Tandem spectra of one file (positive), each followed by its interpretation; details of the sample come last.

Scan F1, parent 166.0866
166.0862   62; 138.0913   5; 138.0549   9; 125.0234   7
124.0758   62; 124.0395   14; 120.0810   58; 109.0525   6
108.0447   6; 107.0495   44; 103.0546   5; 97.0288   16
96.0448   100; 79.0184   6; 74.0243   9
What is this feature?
Ion C9H12NO2+, likely [M+H]+ of C9H11NO2; structure open. (p = 0.85). RT 463 s.
Fragment ions: m/z 74.0243 C2H4NO2+ (loss of C7H8); m/z 79.0184 C5H3O+ (loss of C4H9NO); m/z 96.0448 C5H6NO+ (loss of C4H6O); m/z 97.0288 C5H5O2+ (loss of C4H7N); m/z 103.0546 C8H7+ (loss of CH5NO2); m/z 107.0495 C7H7O+ (loss of C2H5NO); m/z 108.0447 C6H6NO+ (loss of C3H6O); m/z 120.0810 C8H10N+ (loss of CH2O2); m/z 124.0395 C6H6NO2+ (loss of C3H6); m/z 124.0758 C7H10NO+ (loss of C2H2O); m/z 138.0549 C7H8NO2+ (loss of C2H4); m/z 138.0913 C8H12NO+ (loss of CO); m/z 166.0862 C9H12NO2+ (precursor)
Structure candidates for C9H11NO2 [M+H]+, most likely first: Phenylalanine, NC(Cc1ccccc1)C(=O)O 44%; none of these 56%

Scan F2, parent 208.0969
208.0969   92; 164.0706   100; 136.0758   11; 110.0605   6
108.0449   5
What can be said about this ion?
Ion formula C11H14NO3+; adduct and structure open. (p = 1.00). RT 472 s.
Fragment ions: m/z 108.0449 C6H6NO+; m/z 110.0605 C6H8NO+ (loss of C5H6O2); m/z 136.0758 C8H10NO+ (loss of C3H4O2); m/z 164.0706 C9H10NO2+ (loss of C2H4O); m/z 208.0969 C11H14NO3+ (precursor)

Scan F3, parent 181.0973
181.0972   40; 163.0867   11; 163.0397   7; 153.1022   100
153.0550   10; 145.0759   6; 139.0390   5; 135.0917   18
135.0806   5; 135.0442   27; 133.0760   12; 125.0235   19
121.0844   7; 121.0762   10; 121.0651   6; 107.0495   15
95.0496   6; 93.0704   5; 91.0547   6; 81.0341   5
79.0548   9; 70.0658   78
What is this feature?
Ion formula C9H13N2O2+; adduct and structure open. (p = 0.93). RT 475 s.
Fragment ions: m/z 70.0658 C4H8N+; m/z 79.0548 C6H7+; m/z 81.0341 C5H5O+; m/z 91.0547 C7H7+ (loss of C2H6N2O2); m/z 93.0704 C7H9+ (loss of C2H4N2O2); m/z 95.0496 C6H7O+ (loss of C3H6N2O); m/z 107.0495 C7H7O+ (loss of C2H6N2O); m/z 121.0651 C8H9O+ (loss of CH4N2O); m/z 121.0762 C7H9N2+ (loss of C2H4O2); m/z 133.0760 C8H9N2+ (loss of CH4O2); m/z 135.0442 C8H7O2+ (loss of CH6N2); m/z 135.0917 C8H11N2+ (loss of CH2O2); m/z 145.0759 C9H9N2+ (loss of 2 H2O); m/z 153.1022 C8H13N2O+ (loss of CO); m/z 163.0867 C9H11N2O+ (loss of H2O); m/z 181.0972 C9H13N2O2+ (precursor)

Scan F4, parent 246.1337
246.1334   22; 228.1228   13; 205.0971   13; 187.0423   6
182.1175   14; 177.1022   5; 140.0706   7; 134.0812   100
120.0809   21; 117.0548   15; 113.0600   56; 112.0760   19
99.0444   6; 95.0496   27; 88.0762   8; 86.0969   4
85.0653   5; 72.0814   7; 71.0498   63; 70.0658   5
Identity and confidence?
Ion C11H20NO5+, likely [M+H]+ of C11H19NO5; structure open. (p = 0.93). RT 482 s.
Fragment ions: m/z 70.0658 C4H8N+; m/z 71.0498 C4H7O+; m/z 72.0814 C4H10N+; m/z 85.0653 C5H9O+; m/z 86.0969 C5H12N+; m/z 88.0762 C4H10NO+; m/z 95.0496 C6H7O+; m/z 99.0444 C5H7O2+; m/z 112.0760 C6H10NO+; m/z 113.0600 C6H9O2+; m/z 117.0548 C5H9O3+; m/z 120.0809 C8H10N+; m/z 134.0812 C5H12NO3+; m/z 140.0706 C7H10NO2+; m/z 182.1175 C10H16NO2+ (loss of CH2O2 + H2O); m/z 228.1228 C11H18NO4+ (loss of H2O); m/z 246.1334 C11H20NO5+ (precursor)
Structure candidates for C11H19NO5 [M+H]+, most likely first: CC(=CC(=O)NCCCC(O)C(=O)O)CCO (in silico) 16%; none of these 84%

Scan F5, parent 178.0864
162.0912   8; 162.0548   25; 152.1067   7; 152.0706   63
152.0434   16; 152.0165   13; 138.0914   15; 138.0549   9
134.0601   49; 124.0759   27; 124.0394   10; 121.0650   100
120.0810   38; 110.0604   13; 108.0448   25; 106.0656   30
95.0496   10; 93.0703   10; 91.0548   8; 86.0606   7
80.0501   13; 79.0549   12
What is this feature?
Ion formula C10H12NO2+; adduct and structure open. (p = 0.97). RT 484 s.
Fragment ions: m/z 79.0549 C6H7+ (loss of C4H5NO2); m/z 80.0501 C5H6N+ (loss of C5H6O2); m/z 86.0606 C4H8NO+ (loss of C6H4O); m/z 91.0548 C7H7+ (loss of C3H5NO2); m/z 93.0703 C7H9+ (loss of C3H3NO2); m/z 95.0496 C6H7O+ (loss of C4H5NO); m/z 106.0656 C7H8N+ (loss of C3H4O2); m/z 108.0448 C6H6NO+ (loss of C4H6O); m/z 110.0604 C6H8NO+ (loss of C4H4O); m/z 120.0810 C8H10N+ (loss of C2H2O2); m/z 121.0650 C8H9O+ (loss of C2H3NO); m/z 124.0394 C6H6NO2+ (loss of C4H6); m/z 124.0759 C7H10NO+ (loss of C3H2O); m/z 134.0601 C8H8NO+ (loss of C2H4O); m/z 138.0549 C7H8NO2+ (loss of C3H4); m/z 152.0706 C8H10NO2+ (loss of C2H2); m/z 162.0548 C9H8NO2+ (loss of CH4)

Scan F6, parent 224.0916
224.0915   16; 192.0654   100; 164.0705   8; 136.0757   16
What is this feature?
Ion formula C11H14NO4+; adduct and structure open. (p = 0.99). RT 487 s.
Fragment ions: m/z 136.0757 C8H10NO+ (loss of C3H4O3); m/z 164.0705 C9H10NO2+ (loss of C2H4O2); m/z 192.0654 C10H10NO3+ (loss of CH4O); m/z 224.0915 C11H14NO4+ (precursor)

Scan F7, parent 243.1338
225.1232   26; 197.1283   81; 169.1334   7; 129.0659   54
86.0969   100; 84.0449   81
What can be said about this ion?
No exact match. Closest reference: Pyroglutamylvaline, CC(C)C(NC(=O)C1CCC(=O)N1)C(=O)O ([M+H]+ 229.1183), shifted by +14.0157 (+CH2). Formula C11H18N2O4, [M+H]+. Treat the relationship as a lead only. RT 488 s.
Fragment ions: m/z 84.0449 C4H6NO+; m/z 86.0969 C5H12N+; m/z 129.0659 C5H9N2O2+; m/z 169.1334 C9H17N2O+ (loss of C2H2O3); m/z 197.1283 C10H17N2O2+ (loss of CH2O2); m/z 225.1232 C11H17N2O3+ (loss of H2O)

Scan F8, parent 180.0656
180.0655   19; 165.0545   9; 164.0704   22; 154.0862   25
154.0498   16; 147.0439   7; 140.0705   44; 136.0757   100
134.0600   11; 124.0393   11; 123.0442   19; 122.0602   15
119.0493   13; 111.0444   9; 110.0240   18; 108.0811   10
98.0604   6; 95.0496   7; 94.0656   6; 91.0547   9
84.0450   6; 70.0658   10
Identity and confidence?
Ion formula C9H10NO3+; adduct and structure open. (p = 0.99). RT 489 s.
Fragment ions: m/z 84.0450 C4H6NO+ (loss of C5H4O2); m/z 91.0547 C7H7+ (loss of C2H3NO3); m/z 94.0656 C6H8N+ (loss of C3H2O3); m/z 95.0496 C6H7O+ (loss of C3H3NO2); m/z 98.0604 C5H8NO+ (loss of C4H2O2); m/z 108.0811 C7H10N+ (loss of C2O3); m/z 110.0240 C5H4NO2+ (loss of C4H6O); m/z 111.0444 C6H7O2+ (loss of C3H3NO); m/z 119.0493 C8H7O+ (loss of CH3NO2); m/z 122.0602 C7H8NO+ (loss of C2H2O2); m/z 123.0442 C7H7O2+ (loss of C2H3NO); m/z 124.0393 C6H6NO2+ (loss of C3H4O); m/z 134.0600 C8H8NO+ (loss of CH2O2); m/z 136.0757 C8H10NO+ (loss of CO2); m/z 154.0498 C7H8NO3+ (loss of C2H2); m/z 180.0655 C9H10NO3+ (precursor)

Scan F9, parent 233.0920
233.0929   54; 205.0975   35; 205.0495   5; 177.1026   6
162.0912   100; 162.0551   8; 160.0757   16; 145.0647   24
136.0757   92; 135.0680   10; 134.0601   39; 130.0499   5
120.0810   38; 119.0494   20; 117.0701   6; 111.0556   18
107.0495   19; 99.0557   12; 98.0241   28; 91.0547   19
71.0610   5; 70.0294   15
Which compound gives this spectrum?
Best ion formula, uncertain: C12H13N2O3+. (p = 0.79). RT 505 s.
Fragment ions: m/z 70.0294 C3H4NO+; m/z 71.0610 C3H7N2+; m/z 91.0547 C7H7+; m/z 98.0241 C4H4NO2+; m/z 99.0557 C4H7N2O+; m/z 107.0495 C7H7O+; m/z 111.0556 C5H7N2O+; m/z 117.0701 C9H9+; m/z 119.0494 C8H7O+; m/z 120.0810 C8H10N+; m/z 130.0499 C5H8NO3+; m/z 134.0601 C8H8NO+ (loss of C4H5NO2); m/z 136.0757 C8H10NO+ (loss of C4H3NO2); m/z 145.0647 C10H9O+ (loss of C2H4N2O2); m/z 160.0757 C10H10NO+ (loss of C2H3NO2); m/z 162.0551 C9H8NO2+ (loss of C3H5NO); m/z 162.0912 C10H12NO+ (loss of C2HNO2); m/z 177.1026 C10H13N2O+ (loss of C2O2); m/z 205.0975 C11H13N2O2+ (loss of CO); m/z 233.0929 C12H13N2O3+ (precursor)

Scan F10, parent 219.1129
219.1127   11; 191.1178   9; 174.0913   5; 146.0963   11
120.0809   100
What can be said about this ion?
Ion formula C12H15N2O2+; adduct and structure open. Class: Carboxylic acids and derivatives. (p = 1.00). RT 505 s.
Fragment ions: m/z 120.0809 C8H10N+ (loss of C4H5NO2); m/z 146.0963 C10H12N+ (loss of C2H3NO2); m/z 174.0913 C11H12NO+ (loss of CH3NO); m/z 191.1178 C11H15N2O+ (loss of CO); m/z 219.1127 C12H15N2O2+ (precursor)
Structure candidates for C12H14N2O2 [M+H]+, most likely first: Cyclo(L-Phe-Ala), CC1NC(=O)C(Cc2ccccc2)NC1=O 46%; none of these 54%

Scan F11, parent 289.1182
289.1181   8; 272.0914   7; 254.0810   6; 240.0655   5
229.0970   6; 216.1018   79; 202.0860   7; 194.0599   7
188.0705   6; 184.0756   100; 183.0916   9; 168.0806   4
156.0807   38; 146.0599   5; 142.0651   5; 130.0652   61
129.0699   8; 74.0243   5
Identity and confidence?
Formula C15H16N2O4 ([M+H]+), rings plus double bonds: 9. No structure assigned. RT 506 s.
Fragment ions: m/z 74.0243 C2H4NO2+; m/z 129.0699 C10H9+; m/z 130.0652 C9H8N+; m/z 142.0651 C10H8N+; m/z 146.0599 C9H8NO+; m/z 156.0807 C11H10N+; m/z 168.0806 C12H10N+; m/z 183.0916 C12H11N2+; m/z 184.0756 C12H10NO+; m/z 188.0705 C11H10NO2+; m/z 194.0599 C13H8NO+ (loss of C2H9NO3); m/z 202.0860 C12H12NO2+ (loss of C3H5NO2); m/z 216.1018 C13H14NO2+ (loss of C2H3NO2); m/z 229.0970 C13H13N2O2+ (loss of C2H4O2); m/z 240.0655 C14H10NO3+ (loss of CH7NO); m/z 254.0810 C15H12NO3+ (loss of H2O + NH3); m/z 272.0914 C15H14NO4+ (loss of NH3); m/z 289.1181 C15H17N2O4+ (precursor)

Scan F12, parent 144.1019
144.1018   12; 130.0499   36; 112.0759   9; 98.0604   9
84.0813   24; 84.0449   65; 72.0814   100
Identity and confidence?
Ion formula C7H14NO2+; adduct and structure open. (p = 1.00). RT 507 s.
Fragment ions: m/z 72.0814 C4H10N+ (loss of C3H4O2); m/z 84.0449 C4H6NO+ (loss of C3H8O); m/z 84.0813 C5H10N+ (loss of C2H4O2); m/z 98.0604 C5H8NO+ (loss of C2H6O); m/z 112.0759 C6H10NO+ (loss of CH4O); m/z 144.1018 C7H14NO2+ (precursor)

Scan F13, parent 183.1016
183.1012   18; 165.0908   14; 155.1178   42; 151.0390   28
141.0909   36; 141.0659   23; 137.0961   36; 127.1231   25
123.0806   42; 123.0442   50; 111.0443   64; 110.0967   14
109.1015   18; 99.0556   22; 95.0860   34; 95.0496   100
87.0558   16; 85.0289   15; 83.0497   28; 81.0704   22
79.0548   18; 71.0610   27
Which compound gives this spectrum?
Ion C10H15O3+, likely [M+H]+ of C10H14O3; structure open. (p = 0.83). RT 509 s.
Fragment ions: m/z 79.0548 C6H7+; m/z 81.0704 C6H9+; m/z 83.0497 C5H7O+; m/z 85.0289 C4H5O2+ (loss of C6H10O); m/z 95.0496 C6H7O+ (loss of C4H8O2); m/z 95.0860 C7H11+ (loss of C3H4O3); m/z 109.1015 C8H13+ (loss of C2H2O3); m/z 111.0443 C6H7O2+ (loss of C4H8O); m/z 123.0442 C7H7O2+ (loss of C3H8O); m/z 123.0806 C8H11O+ (loss of C2H4O2); m/z 137.0961 C9H13O+ (loss of CH2O2); m/z 141.0909 C8H13O2+ (loss of C2H2O); m/z 165.0908 C10H13O2+ (loss of H2O); m/z 183.1012 C10H15O3+ (precursor)

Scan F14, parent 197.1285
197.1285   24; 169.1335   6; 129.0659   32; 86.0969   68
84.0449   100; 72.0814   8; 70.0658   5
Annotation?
Ion formula C10H17N2O2+; adduct and structure open. (p = 0.93). RT 511 s.
Fragment ions: m/z 70.0658 C4H8N+; m/z 72.0814 C4H10N+; m/z 84.0449 C4H6NO+; m/z 86.0969 C5H12N+; m/z 129.0659 C5H9N2O2+ (loss of C5H8); m/z 169.1335 C9H17N2O+ (loss of CO); m/z 197.1285 C10H17N2O2+ (precursor)

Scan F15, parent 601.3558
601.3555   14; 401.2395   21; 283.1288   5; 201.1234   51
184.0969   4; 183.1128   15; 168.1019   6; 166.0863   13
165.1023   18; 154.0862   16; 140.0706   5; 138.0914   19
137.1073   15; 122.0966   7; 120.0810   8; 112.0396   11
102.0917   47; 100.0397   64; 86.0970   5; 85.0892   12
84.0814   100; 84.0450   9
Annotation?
C27H48N6O9, seen as [M+H]+. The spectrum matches deferrioxamine E, O=C1CCC(=O)N(O)CCCCCNC(=O)CCC(=O)N(O)CCCCCNC(=O)CCC(=O)N(O)CCCCCN1 (MSI level 2). RT 512 s.
Fragment ions: m/z 84.0450 C4H6NO+; m/z 84.0814 C5H10N+; m/z 86.0970 C5H12N+; m/z 100.0397 C4H6NO2+; m/z 102.0917 C5H12NO+; m/z 112.0396 C5H6NO2+; m/z 120.0810 C8H10N+; m/z 122.0966 C8H12N+; m/z 137.1073 C8H13N2+; m/z 138.0914 C8H12NO+; m/z 140.0706 C7H10NO2+; m/z 154.0862 C8H12NO2+; m/z 165.1023 C9H13N2O+; m/z 166.0863 C9H12NO2+; m/z 168.1019 C9H14NO2+; m/z 183.1128 C9H15N2O2+; m/z 184.0969 C9H14NO3+; m/z 201.1234 C9H17N2O3+; m/z 283.1288 C13H19N2O5+; m/z 401.2395 C18H33N4O6+; m/z 601.3555 C27H49N6O9+ (precursor)

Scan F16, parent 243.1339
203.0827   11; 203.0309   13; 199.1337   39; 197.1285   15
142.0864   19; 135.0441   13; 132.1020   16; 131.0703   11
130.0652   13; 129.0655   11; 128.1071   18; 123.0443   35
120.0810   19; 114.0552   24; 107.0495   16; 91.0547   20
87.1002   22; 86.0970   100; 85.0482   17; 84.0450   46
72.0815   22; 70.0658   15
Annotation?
Ion C11H19N2O4+, likely [M+H]+ of C11H18N2O4; structure open. (p = 0.90). RT 513 s.
Fragment ions: m/z 70.0658 C4H8N+; m/z 72.0815 C4H10N+; m/z 84.0450 C4H6NO+; m/z 86.0970 C5H12N+; m/z 91.0547 C7H7+; m/z 107.0495 C7H7O+; m/z 114.0552 C5H8NO2+; m/z 120.0810 C8H10N+; m/z 123.0443 C7H7O2+; m/z 128.1071 C7H14NO+; m/z 129.0655 C5H9N2O2+; m/z 130.0652 C9H8N+; m/z 131.0703 C6H11O3+; m/z 132.1020 C6H14NO2+; m/z 135.0441 C8H7O2+; m/z 142.0864 C7H12NO2+; m/z 197.1285 C10H17N2O2+ (loss of CH2O2)

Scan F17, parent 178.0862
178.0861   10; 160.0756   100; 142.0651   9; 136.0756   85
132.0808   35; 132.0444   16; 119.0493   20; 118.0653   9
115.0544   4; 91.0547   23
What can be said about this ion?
Ion formula C10H12NO2+; adduct and structure open. (p = 1.00). RT 514 s.
Fragment ions: m/z 91.0547 C7H7+ (loss of C3H5NO2); m/z 115.0544 C9H7+ (loss of CH5NO2); m/z 118.0653 C8H8N+ (loss of C2H4O2); m/z 119.0493 C8H7O+ (loss of C2H5NO); m/z 132.0444 C8H6NO+ (loss of C2H6O); m/z 132.0808 C9H10N+ (loss of CH2O2); m/z 136.0756 C8H10NO+ (loss of C2H2O); m/z 142.0651 C10H8N+ (loss of 2 H2O); m/z 160.0756 C10H10NO+ (loss of H2O); m/z 178.0861 C10H12NO2+ (precursor)

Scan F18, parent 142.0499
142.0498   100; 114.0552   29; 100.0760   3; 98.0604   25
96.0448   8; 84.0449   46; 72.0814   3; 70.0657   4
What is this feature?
Ion formula C6H8NO3+; adduct and structure open. Possibly formed in the source. (p = 0.97). RT 523 s.
Fragment ions: m/z 70.0657 C4H8N+ (loss of C2O3); m/z 84.0449 C4H6NO+ (loss of C2H2O2); m/z 96.0448 C5H6NO+ (loss of CH2O2); m/z 98.0604 C5H8NO+ (loss of CO2); m/z 114.0552 C5H8NO2+ (loss of CO); m/z 142.0498 C6H8NO3+ (precursor)

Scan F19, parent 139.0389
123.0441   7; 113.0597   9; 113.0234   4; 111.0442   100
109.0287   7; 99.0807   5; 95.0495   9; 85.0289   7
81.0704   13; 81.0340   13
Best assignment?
Ion formula C7H7O3+; adduct and structure open. (p = 0.98). RT 528 s.
Fragment ions: m/z 81.0340 C5H5O+ (loss of C2H2O2); m/z 85.0289 C4H5O2+ (loss of C3H2O); m/z 95.0495 C6H7O+ (loss of CO2); m/z 109.0287 C6H5O2+ (loss of CH2O); m/z 111.0442 C6H7O2+ (loss of CO); m/z 113.0234 C5H5O3+ (loss of C2H2)

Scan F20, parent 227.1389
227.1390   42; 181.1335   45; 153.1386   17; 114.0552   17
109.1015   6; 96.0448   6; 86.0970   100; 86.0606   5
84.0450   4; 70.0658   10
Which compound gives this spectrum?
Ion C11H19N2O3+, likely [M+H]+ of C11H18N2O3; structure open. (p = 0.94). RT 534 s.
Fragment ions: m/z 70.0658 C4H8N+; m/z 84.0450 C4H6NO+; m/z 86.0606 C4H8NO+; m/z 86.0970 C5H12N+; m/z 96.0448 C5H6NO+; m/z 109.1015 C8H13+; m/z 114.0552 C5H8NO2+; m/z 153.1386 C9H17N2+ (loss of C2H2O3); m/z 181.1335 C10H17N2O+ (loss of CH2O2); m/z 227.1390 C11H19N2O3+ (precursor)
Structure candidates for C11H18N2O3 [M+H]+, most likely first: CC(C)CC1NC(=O)C2C(O)CCN2C1=O 27%; cyclo(L-Leu-L-4-Hyp), CC(C)CC1NC(=O)C2CC(O)CN2C1=O 12%; cyclo(2-Hydroxy-Pro-Leu), CC(C)CC1NC(=O)C2(O)CCCN2C1=O 9%; CCC(C)C1NC(=O)C2C(O)CCN2C1=O 6%; CC(C)CC1N=C(O)C2CCC(O)N2C1=O 6%; none of these 40%

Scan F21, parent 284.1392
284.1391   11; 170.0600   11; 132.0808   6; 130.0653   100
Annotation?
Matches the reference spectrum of cyclo(L-Trp-L-Pro). Formula C16H17N3O2, ion [M+H]+, structure O=C1NC(Cc2c[nH]c3ccccc23)C(=O)N2CCCC12. RT 542 s.
Fragment ions: m/z 130.0653 C9H8N+ indolylmethyl (quinolinium); m/z 132.0808 C9H10N+ (piece *Cc1c[nH]c2ccccc12); m/z 170.0600 C11H8NO+; m/z 284.1391 C16H18N3O2+ (precursor)

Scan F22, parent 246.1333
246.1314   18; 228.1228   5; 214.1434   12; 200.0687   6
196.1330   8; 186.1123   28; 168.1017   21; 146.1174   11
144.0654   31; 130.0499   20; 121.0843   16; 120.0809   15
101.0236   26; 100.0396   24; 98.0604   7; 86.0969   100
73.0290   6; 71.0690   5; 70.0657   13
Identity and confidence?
Ion C11H20NO5+, likely [M+H]+ of C11H19NO5; structure open. (p = 0.98). RT 545 s.
Fragment ions: m/z 70.0657 C4H8N+; m/z 73.0290 C3H5O2+; m/z 86.0969 C5H12N+; m/z 98.0604 C5H8NO+; m/z 100.0396 C4H6NO2+; m/z 101.0236 C4H5O3+; m/z 120.0809 C8H10N+; m/z 130.0499 C5H8NO3+; m/z 144.0654 C6H10NO3+; m/z 146.1174 C7H16NO2+; m/z 168.1017 C9H14NO2+ (loss of C2H6O3); m/z 186.1123 C9H16NO3+ (loss of C2H4O2); m/z 228.1228 C11H18NO4+ (loss of H2O); m/z 246.1314 C11H20NO5+ (precursor)

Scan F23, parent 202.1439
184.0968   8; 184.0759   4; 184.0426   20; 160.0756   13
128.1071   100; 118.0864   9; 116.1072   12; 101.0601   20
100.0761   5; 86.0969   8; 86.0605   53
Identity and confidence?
Ion C10H20NO3+, likely [M+H]+ of C10H19NO3; structure open. (p = 0.97). RT 546 s.
Fragment ions: m/z 86.0605 C4H8NO+; m/z 86.0969 C5H12N+; m/z 100.0761 C5H10NO+; m/z 101.0601 C5H9O2+; m/z 116.1072 C6H14NO+ (loss of C4H6O2); m/z 118.0864 C5H12NO2+ (loss of C5H8O); m/z 128.1071 C7H14NO+ (loss of C3H6O2)

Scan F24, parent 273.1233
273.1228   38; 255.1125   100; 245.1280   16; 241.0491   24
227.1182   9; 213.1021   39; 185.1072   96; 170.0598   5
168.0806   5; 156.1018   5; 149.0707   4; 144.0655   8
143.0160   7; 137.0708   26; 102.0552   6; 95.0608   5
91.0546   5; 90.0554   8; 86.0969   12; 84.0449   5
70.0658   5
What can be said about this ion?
Ion C15H17N2O3+, likely [M+H]+ of C15H16N2O3; structure open. (p = 0.92). RT 548 s.
Fragment ions: m/z 70.0658 C4H8N+; m/z 84.0449 C4H6NO+; m/z 86.0969 C5H12N+; m/z 90.0554 C3H8NO2+; m/z 91.0546 C7H7+; m/z 95.0608 C5H7N2+; m/z 102.0552 C4H8NO2+; m/z 137.0708 C7H9N2O+; m/z 144.0655 C6H10NO3+; m/z 149.0707 C8H9N2O+; m/z 168.0806 C12H10N+; m/z 170.0598 C11H8NO+; m/z 185.1072 C12H13N2+ (loss of C3H4O3); m/z 213.1021 C13H13N2O+ (loss of C2H4O2); m/z 227.1182 C14H15N2O+ (loss of CH2O2); m/z 255.1125 C15H15N2O2+ (loss of H2O); m/z 273.1228 C15H17N2O3+ (precursor)
Structure candidates for C15H16N2O3 [M+H]+, most likely first: 5-acetamido-2-(2,5-dimethylpyrrol-1-yl)benzoic acid, CC(=O)Nc1ccc(-n2c(C)ccc2C)c(C(=O)O)c1 18%; none of these 82%

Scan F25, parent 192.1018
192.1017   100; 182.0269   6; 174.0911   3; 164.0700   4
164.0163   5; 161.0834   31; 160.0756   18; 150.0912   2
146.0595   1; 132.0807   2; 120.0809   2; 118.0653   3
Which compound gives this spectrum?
Ion formula C11H14NO2+; adduct and structure open. (p = 0.97). RT 554 s.
Fragment ions: m/z 118.0653 C8H8N+ (loss of C3H6O2); m/z 120.0809 C8H10N+ (loss of C3H4O2); m/z 132.0807 C9H10N+ (loss of C2H4O2); m/z 146.0595 C9H8NO+ (loss of C2H6O); m/z 150.0912 C9H12NO+ (loss of C2H2O); m/z 160.0756 C10H10NO+ (loss of CH4O); m/z 161.0834 C10H11NO+•; m/z 174.0911 C11H12NO+ (loss of H2O); m/z 192.1017 C11H14NO2+ (precursor)

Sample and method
Organism listed for the study: Streptomyces
Instrument: Q Exactive
Extract: methanol
Genotype: wild type
Data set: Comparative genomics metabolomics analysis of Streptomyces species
